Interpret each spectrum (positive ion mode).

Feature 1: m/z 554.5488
57.070 4 C4H9+
60.045 7
70.065 3
71.085 2
85.101 4 C6H13+
88.076 11
95.085 2
102.091 6
270.279 60 C17H36NO+
271.284 9
283.262 11 C18H35O2+
288.290 2
298.309 13 C19H40NO+
311.294 54 C20H39O2+
312.298 6
401.149 2
472.208 5
554.549 100 precursor
Assignment: Composition C35H72NO3+; not identified further. Estimated probability 0.99. RT = 9.1 min

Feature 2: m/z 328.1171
109.101 3
135.080 2
212.971 2
226.951 2
253.998 11
272.008 6
282.075 17 C16H12NO4+
298.070 3
299.074 19
300.086 100 C16H14NO5+
301.090 9
Assignment: Ion C18H18NO5+, likely [M+H]+ of C18H17NO5; structure open. Estimated probability 0.91. RT = 4.6 min

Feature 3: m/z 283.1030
69.070 3
97.101 2
242.076 100 C9H12N3O5+
243.079 7
283.103 12 precursor
Assignment: Ion C11H15N4O5+; neutral C11H14N4O5, RDBE 7; structure open. RT = 11.5 min

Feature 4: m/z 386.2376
87.044 22 C4H7O2+
89.059 60 C4H9O2+
103.039 100 C4H7O3+
113.060 5 C6H9O2+
131.070 14 C6H11O3+
133.086 58 C6H13O3+
147.065 20 C6H11O4+
163.096 5 C7H15O4+
175.097 14 C8H15O4+
177.112 18 C8H17O4+
191.091 7 C8H15O5+
207.123 14 C9H19O5+
235.117 17
247.166 7
295.174 14 C13H27O7+
313.184 6 C13H29O8+
341.180 100 C14H29O9+
386.237 15 precursor
Assignment: Ion C16H36NO9+, likely [M+NH4]+ of C16H32O9; structure open. Estimated probability 0.96. RT = 2.5 min.
Structure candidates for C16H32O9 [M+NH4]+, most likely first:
CCOC(=O)COCCOCCOCCOCCOCCOCCO: 14%
none of these: 86%

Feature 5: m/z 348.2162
109.101 3
123.044 2
163.111 5 C11H15O+
181.049 6 C9H9O4+
248.104 10 C14H16O4+•
303.158 100 C18H23O4+
304.162 12
Assignment: Composition C20H30NO4+; not identified further. Estimated probability 0.96. RT = 5.6 min

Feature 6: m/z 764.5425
67.054 9 C5H7+
81.070 13 C6H9+
86.096 11
95.085 13 C7H11+
109.101 7 C8H13+
120.966 32
164.008 12
184.073 100 C5H15NO4P+
185.077 32
186.077 21
236.149 12 C10H22NO5+
337.273 8 C21H37O3+
339.288 7 C21H39O3+
426.237 10
457.231 11
459.246 16
575.502 33 C37H67O4+
576.505 8
Assignment: Composition C40H79NO10P+; not identified further. Class: Glycerophospholipids. This ion alone may not settle the call. Estimated probability 0.94. RT = 9.3 min

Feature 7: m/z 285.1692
89.060 44 C4H9O2+
107.085 18 C8H11+
109.065 4 C7H9O+
133.065 2
133.086 12 C6H13O3+
135.080 100 C9H11O+
136.084 6
161.096 6
179.106 20 C11H15O2+
285.171 4 precursor
Assignment: Ion C15H25O5+, likely [M+H]+ of C15H24O5; structure open. Class: Phenol ethers. Estimated probability 1.00. RT = 4.4 min.
Structure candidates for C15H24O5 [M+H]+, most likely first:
CC1=CC2OCCOCCOCCOCCOC2C=C1: 14%
2-[2-[2-[2-(3-methylphenoxy)ethoxy]ethoxy]ethoxy]ethanol, Cc1cccc(OCCOCCOCCOCCO)c1: 11%
2-[2-[2-[2-(4-methylphenoxy)ethoxy]ethoxy]ethoxy]ethanol, Cc1ccc(OCCOCCOCCOCCO)cc1: 11%
none of these: 64%

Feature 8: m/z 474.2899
87.044 25 C4H7O2+
89.060 63 C4H9O2+
103.039 100 C4H7O3+
131.071 12 C6H11O3+
133.086 62 C6H13O3+
147.065 14 C6H11O4+
175.097 4
177.112 23 C8H17O4+
191.092 10 C8H15O5+
207.122 4 C9H19O5+
214.107 3
235.117 13 C10H19O6+
272.079 18
423.751 3
429.233 36 C18H37O11+
430.239 4
433.164 16
474.289 15 precursor
Assignment: Ion C20H44NO11+, likely [M+NH4]+ of C20H40O11; structure open. Estimated probability 0.96. RT = 2.9 min.
Structure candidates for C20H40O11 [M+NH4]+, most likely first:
CCOC(=O)COCCOCCOCCOCCOCCOCCOCCOCCO (in silico): 19%
none of these: 81%

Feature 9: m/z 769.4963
57.070 4
67.054 6 C5H7+
81.070 9 C6H9+
86.096 4
95.085 8 C7H11+
109.101 5 C8H13+
120.966 5
146.981 4
176.992 4 C3H7NaO5P+
184.073 13 C9H12O4+•
195.003 100 C3H9NaO6P+
306.278 7
313.274 4 C19H37O3+
433.230 4
457.233 6
575.501 5
597.487 6
769.492 11 precursor
Assignment: Ion C40H75NaO10P+, likely [M+Na]+ of C40H75O10P; structure open. Estimated probability 0.94. RT = 9.3 min

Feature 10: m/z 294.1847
91.054 59 C7H7+
105.070 42 C8H9+
117.070 43 C9H9+
129.070 3
155.085 12 C12H11+
178.077 3
179.085 4 C14H11+
191.085 22 C15H11+
204.093 2
205.101 8 C16H13+
218.108 10 C17H14+•
230.089 3
233.132 100 C18H17+
234.135 11
257.080 3
258.084 11
276.095 3
294.185 27 precursor
Assignment: Composition C20H24NO+; not identified further. Estimated probability 1.00. RT = 4.7 min

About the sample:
MS platform: Q Exactive
Method: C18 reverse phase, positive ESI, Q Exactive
Run type: blank
Study: Chemical and Genetic Fungal Diversity
Accession: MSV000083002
